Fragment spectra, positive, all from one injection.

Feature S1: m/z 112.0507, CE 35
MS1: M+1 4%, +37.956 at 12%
112.0511 : 100 = C4H6N3O+ precursor
101.0589 : 1
95.0245 : 44 = C4H3N2O+ loss of NH3
94.0405 : 7 = C4H4N3+ loss of H2O
71.0245 : 1 = C2H3N2O+ loss of C2H3N
69.0452 : 12 = C3H5N2+ loss of HNCO
68.0135 : 5 = C3H2NO+ loss of CH4N2
67.0295 : 7 = C3H3N2+ loss of CH3NO
ID: Neutral formula C4H5N3O ([M+H]+); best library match Cytosine, SMILES N=c1ccnc(O)[nH]1. Belongs to Organoheterocyclic compounds / Diazines. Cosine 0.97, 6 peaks. Observed at 3.1 min.

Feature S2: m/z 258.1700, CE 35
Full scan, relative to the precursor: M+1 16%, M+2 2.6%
258.1709 : 60 = C13H24NO4+ precursor
156.0647 : 3
150.8681 : 4
140.1437 : 3
123.1173 : 23 = C9H15+
105.0374 : 3
101.0638 : 3
84.0811 : 7 = C5H10N+
81.0703 : 20 = C6H9+
78.9858 : 3
58.0655 : 100 = C3H8N+
57.8939 : 3
53.9143 : 4
ID: Likely formula C13H23NO4 ([M+H]+, ion C13H24NO4+). Observed at 3.1 min.
Candidates for C13H23NO4 [M+H]+, with the chance of each: 4-oxo-4-(2,2,6,6-tetramethylpiperidin-4-yl)oxybutanoic acid, CC1(C)CC(OC(=O)CCC(=O)O)CC(C)(C)N1: 23% | COC(=O)CC(=O)OC1CC(C)(C)NC(C)(C)C1: 7% | none of these: 70%

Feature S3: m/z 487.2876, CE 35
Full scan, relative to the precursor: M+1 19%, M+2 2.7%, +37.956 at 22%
487.2900 : 33 = C21H39N6O7+ precursor
398.2415 : 21 = C18H32N5O5+ loss of C3H7NO2
370.2462 : 14 = C17H32N5O4+
358.0711 : 5
327.2041 : 7 = C15H27N4O4+
285.1569 : 6 = C12H21N4O4+
275.1363 : 18 = C10H19N4O5+
262.9492 : 11
257.1625 : 6 = C11H21N4O3+
213.1605 : 17 = C11H21N2O2+
186.0879 : 21 = C7H12N3O3+
185.1656 : 40 = C10H21N2O+
161.0927 : 15 = C6H13N2O3+
141.0663 : 14 = C6H9N2O2+
115.0503 : 7 = C4H7N2O2+
112.8959 : 12
86.0969 : 100 = C5H12N+
72.0812 : 16 = C4H10N+
ID: Likely formula C21H38N6O7 ([M+H]+, ion C21H39N6O7+). Likely class: Polypeptides. Observed at 3.1 min.

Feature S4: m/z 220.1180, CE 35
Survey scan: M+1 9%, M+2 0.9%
220.1188 : 26 = C9H18NO5+ precursor
202.1082 : 29 = C9H16NO4+ loss of H2O
184.0975 : 19 = C9H14NO3+ loss of 2 H2O
142.0870 : 7 = C7H12NO2+ loss of C2H6O3
124.0763 : 19 = C7H10NO+ loss of C2H8O4
116.0348 : 15 = C4H6NO3+
103.0759 : 7 = C5H11O2+
98.0242 : 17 = C4H4NO2+
95.0497 : 8 = C6H7O+
90.0555 : 100 = C3H8NO2+
85.0653 : 10 = C5H9O+
73.0290 : 5 = C3H5O2+
72.0448 : 15 = C3H6NO+
70.0292 : 11 = C3H4NO+
69.0704 : 6 = C5H9+
67.0546 : 9 = C5H7+
59.0496 : 7 = C3H7O+
57.0703 : 6 = C4H9+
ID: Neutral formula C9H17NO5 ([M+H]+); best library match pantothenic acid, SMILES CC(C)(CO)C(O)C(=O)NCCC(=O)O. Compound class: Organic oxygen compounds > Organooxygen compounds. Observed at 3.1 min.

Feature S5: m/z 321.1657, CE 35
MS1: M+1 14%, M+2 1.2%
276.1089 : 35 = C11H18NO7+ loss of C2H7N
186.0768 : 29 = C8H12NO4+
168.0662 : 22 = C8H10NO3+
144.0662 : 19 = C6H10NO3+
138.0556 : 100 = C7H8NO2+
127.0397 : 1
126.0555 : 14 = C6H8NO2+
112.8963 : 2
109.0289 : 3
99.0445 : 1
98.0605 : 7 = C5H8NO+
97.0289 : 2
96.0449 : 7 = C5H6NO+
84.0449 : 4
81.0339 : 2
ID: The ion is C13H25N2O7+. Observed at 2.9 min.

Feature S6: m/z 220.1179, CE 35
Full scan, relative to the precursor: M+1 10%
220.1191 : 24 = C9H18NO5+ precursor
202.1082 : 20 = C9H16NO4+ loss of H2O
184.0976 : 13 = C9H14NO3+ loss of 2 H2O
167.8118 : 7
137.8935 : 8
124.0762 : 20 = C7H10NO+ loss of C2H8O4
116.0349 : 11 = C4H6NO3+
115.0521 : 7
98.0239 : 24 = C4H4NO2+
90.0555 : 100 = C3H8NO2+
85.0653 : 10 = C5H9O+
82.9172 : 8
75.9411 : 7
72.0447 : 15 = C3H6NO+
70.0291 : 12
67.0546 : 12
52.0460 : 7
ID: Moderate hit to pantothenic acid, CC(C)(CO)C(O)C(=O)NCCC(=O)O; C9H17NO5 as [M+H]+. The formula is firmer than the structure. (Organooxygen compounds). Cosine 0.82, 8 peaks. Observed at 3.4 min.

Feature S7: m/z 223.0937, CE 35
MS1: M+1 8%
112.0512 : 100 = C4H6N3O+
95.0245 : 3
ID: The ion is C8H11N6O2+. Observed at 3.0 min.

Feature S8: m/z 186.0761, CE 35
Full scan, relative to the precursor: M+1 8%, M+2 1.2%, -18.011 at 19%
186.0766 : 13 = C8H12NO4+ precursor
144.0664 : 33 = C6H10NO3+ loss of C2H2O
138.0555 : 100 = C7H8NO2+ loss of CH4O2
126.0557 : 27 = C6H8NO2+ loss of C2H4O2
112.8962 : 11
109.0289 : 10 = C6H5O2+ loss of C2H7NO2
100.0760 : 16 = C5H10NO+ loss of C3H2O3
98.0604 : 15 = C5H8NO+ loss of C3H4O3
97.0288 : 14 = C5H5O2+ loss of C3H7NO2
96.0450 : 41 = C5H6NO+ loss of C3H6O3
84.0447 : 10 = C4H6NO+
81.0338 : 7 = C5H5O+
80.0498 : 8 = C5H6N+
70.0654 : 9 = C4H8N+
68.0497 : 8 = C4H6N+
58.0654 : 13 = C3H8N+
56.0498 : 8 = C3H6N+
53.0389 : 8 = C4H5+
ID: The ion is C8H12NO4+. Likely class: Organooxygen compounds. Observed at 2.9 min.

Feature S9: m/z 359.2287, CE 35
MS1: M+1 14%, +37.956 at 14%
359.2302 : 4 = C16H31N4O5+ precursor
270.1459 : 4
260.1613 : 15 = C11H22N3O4+ loss of C5H9NO
229.9735 : 6
228.1349 : 9 = C10H18N3O3+
199.1810 : 6 = C11H23N2O+
189.1240 : 40 = C8H17N2O3+
171.1134 : 45 = C8H15N2O2+
157.0978 : 3
143.1185 : 66 = C7H15N2O+
132.1026 : 29 = C6H14NO2+
129.0666 : 5 = C5H9N2O2+
116.0534 : 29
88.0220 : 18
86.0969 : 56 = C5H12N+
72.0812 : 100 = C4H10N+
59.9906 : 3
55.0546 : 3
ID: Likely formula C16H30N4O5 ([M+H]+, ion C16H31N4O5+). Likely class: Polypeptides. Observed at 3.0 min.

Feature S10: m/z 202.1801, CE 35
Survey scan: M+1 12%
202.1812 : 98 = C11H24NO2+ precursor
146.1182 : 2
123.1174 : 4 = C9H15+ loss of C2H9NO2
102.0920 : 100 = C5H12NO+
85.0653 : 14 = C5H9O+
84.0813 : 14 = C5H10N+ tetrahydropyridinium (piperidine type)
83.0860 : 2 = C6H11+
81.0704 : 6 = C6H9+
67.0547 : 2 = C5H7+
62.0605 : 29 = C2H8NO+
59.0495 : 1
58.0655 : 2
ID: 4-Hydroxy-1-(2-hydroxyethyl)-2,2,6,6-tetramethylpiperidine, C11H23NO2, [M+H]+, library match (level 2). SMILES OC1CC(C)(C)N(CCO)C(C)(C)C1. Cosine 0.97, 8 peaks. Observed at 3.3 min.

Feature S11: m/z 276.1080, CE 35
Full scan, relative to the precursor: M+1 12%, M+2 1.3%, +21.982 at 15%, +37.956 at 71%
276.1091 : 2 = C11H18NO7+ precursor
186.0769 : 8 = C8H12NO4+ loss of C3H6O3
168.0663 : 13 = C8H10NO3+
144.0663 : 20 = C6H10NO3+
138.0558 : 100 = C7H8NO2+
127.0396 : 2
126.0556 : 17 = C6H8NO2+
109.0290 : 5 = C6H5O2+
99.0447 : 2
98.0606 : 9 = C5H8NO+
97.0290 : 4 = C5H5O2+
96.0450 : 17 = C5H6NO+
84.0449 : 8 = C4H6NO+
81.0340 : 3
80.0500 : 1
69.0340 : 3
60.0448 : 1
59.0496 : 2
ID: The ion is C11H18NO7+. Observed at 2.9 min.

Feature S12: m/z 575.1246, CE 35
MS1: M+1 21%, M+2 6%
307.0453 : 100
175.0024 : 10 = C5H4KN4O+
ID: The ion is C20H24KN8O10+. Another ion of the same compound would help confirm this. Observed at 3.5 min.

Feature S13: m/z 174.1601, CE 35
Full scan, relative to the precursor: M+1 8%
174.1608 : 23 = C8H20N3O+ precursor
157.1341 : 9 = C8H17N2O+ loss of NH3
156.1499 : 6 = C8H18N3+ loss of H2O
132.0809 : 2
100.0762 : 100 = C5H10NO+ loss of C3H10N2
79.1020 : 2
73.0327 : 2
72.0446 : 7 = C3H6NO+
58.0655 : 10 = C3H8N+
ID: The ion is C8H20N3O+. Likely class: Carboxylic acids and derivatives. Observed at 3.6 min.

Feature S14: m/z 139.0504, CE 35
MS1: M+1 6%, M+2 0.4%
139.0510 : 90 = C6H7N2O2+ precursor
121.0404 : 100 = C6H5N2O+ loss of H2O
97.0402 : 5 = C4H5N2O+ loss of C2H2O
95.0609 : 28 = C5H7N2+ loss of CO2
94.0531 : 1
93.0454 : 90 = C5H5N2+ loss of CH2O2
69.0452 : 2 = C3H5N2+ loss of C3H2O2
68.0499 : 9 = C4H6N+ loss of C2HNO2
66.0343 : 20 = C4H4N+ loss of C2H3NO2
ID: C6H6N2O2, seen as [M+H]+. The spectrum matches Urocanic acid, O=C(O)C=Cc1cnc[nH]1 (MSI level 2). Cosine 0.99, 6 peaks. Observed at 3.1 min.

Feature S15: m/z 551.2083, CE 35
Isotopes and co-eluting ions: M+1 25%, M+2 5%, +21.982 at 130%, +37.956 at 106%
276.1089 : 73 = C11H18NO7+
186.0768 : 36 = C8H12NO4+
168.0662 : 25 = C8H10NO3+
144.0661 : 19 = C6H10NO3+
138.0556 : 100 = C7H8NO2+
126.0555 : 15 = C6H8NO2+
109.0289 : 2
98.0606 : 4 = C5H8NO+
96.0449 : 3
84.0448 : 2
81.0339 : 1
ID: The ion is C22H35N2O14+. Observed at 2.9 min.

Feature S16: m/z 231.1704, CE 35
132.1025 : 5 = C6H14NO2+ loss of C5H9NO
97.8667 : 3
86.0968 : 26 = C5H12N+
72.0812 : 100 = C4H10N+
71.0858 : 5 = C5H11+
62.0603 : 11 = C2H8NO+
58.0735 : 5
57.0701 : 16 = C4H9+
55.0545 : 13 = C4H7+
ID: Likely formula C11H22N2O3 ([M+H]+, ion C11H23N2O3+). Likely class: Carboxylic acids and derivatives. Observed at 3.1 min.
Candidates for C11H22N2O3 [M+H]+, with the chance of each: Valylleucine, CC(C)CC(NC(=O)C(N)C(C)C)C(=O)O: 8% | ValylIsoleucine, CCC(C)C(NC(=O)C(N)C(C)C)C(=O)O: 5% | none of these: 87%

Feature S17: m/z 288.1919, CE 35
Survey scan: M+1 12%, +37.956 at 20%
199.1449 : 12 = C10H19N2O2+ loss of C3H7NO2
189.1240 : 5 = C8H17N2O3+ loss of C5H9NO
171.1499 : 33 = C9H19N2O+
112.8962 : 2
72.0812 : 100 = C4H10N+
55.0544 : 4
ID: Likely formula C13H25N3O4 ([M+H]+, ion C13H26N3O4+). Likely class: Polypeptides. Observed at 2.9 min.
Candidates for C13H25N3O4 [M+H]+, with the chance of each: Val-Val-Ala, CC(NC(=O)C(NC(=O)C(N)C(C)C)C(C)C)C(=O)O: 27% | Val-Ala-Val, CC(NC(=O)C(N)C(C)C)C(=O)NC(C(=O)O)C(C)C: 7% | none of these: 66%

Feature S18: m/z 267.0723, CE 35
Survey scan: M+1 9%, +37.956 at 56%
137.0464 : 100 = C5H5N4O+
119.0357 : 1
110.0351 : 1
98.9844 : 1
73.0287 : 1
ID: Likely formula C10H10N4O5 ([M+H]+, ion C10H11N4O5+). Observed at 3.5 min.
Candidates for C10H10N4O5 [M+H]+, with the chance of each: O=CC(CO)OC(C=O)n1cnc2c(=O)[nH]cnc21: 45% | none of these: 55%

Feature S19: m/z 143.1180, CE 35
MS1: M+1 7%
136.1005 : 4
115.1235 : 13 = C6H15N2+ loss of CO
98.0969 : 100 = C6H12N+ loss of CH3NO
72.0812 : 81 = C4H10N+ loss of C3H5NO
56.0497 : 8 = C3H6N+ loss of C4H9NO
55.0545 : 7 = C4H7+ loss of C3H8N2O
ID: The ion is C7H15N2O+. Likely class: Carboxylic acids and derivatives. Observed at 2.9 min.

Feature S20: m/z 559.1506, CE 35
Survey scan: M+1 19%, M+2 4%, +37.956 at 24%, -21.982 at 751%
536.7556 : 1
399.8802 : 1
374.0112 : 1
291.0711 : 86
258.2332 : 1
159.0284 : 100 = C5H4N4NaO+
141.8860 : 1
135.8256 : 1
104.9036 : 1
77.9263 : 1
ID: The ion is C20H24N8NaO10+. Another ion of the same compound would help confirm this. Observed at 3.5 min.

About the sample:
Sample origin: Vibrio cholerae
Mass spectrometer: Thermo Fusion Orbitrap
Method: hilic pos
Material: bacterial cells
Strain: N16961 background
Sample: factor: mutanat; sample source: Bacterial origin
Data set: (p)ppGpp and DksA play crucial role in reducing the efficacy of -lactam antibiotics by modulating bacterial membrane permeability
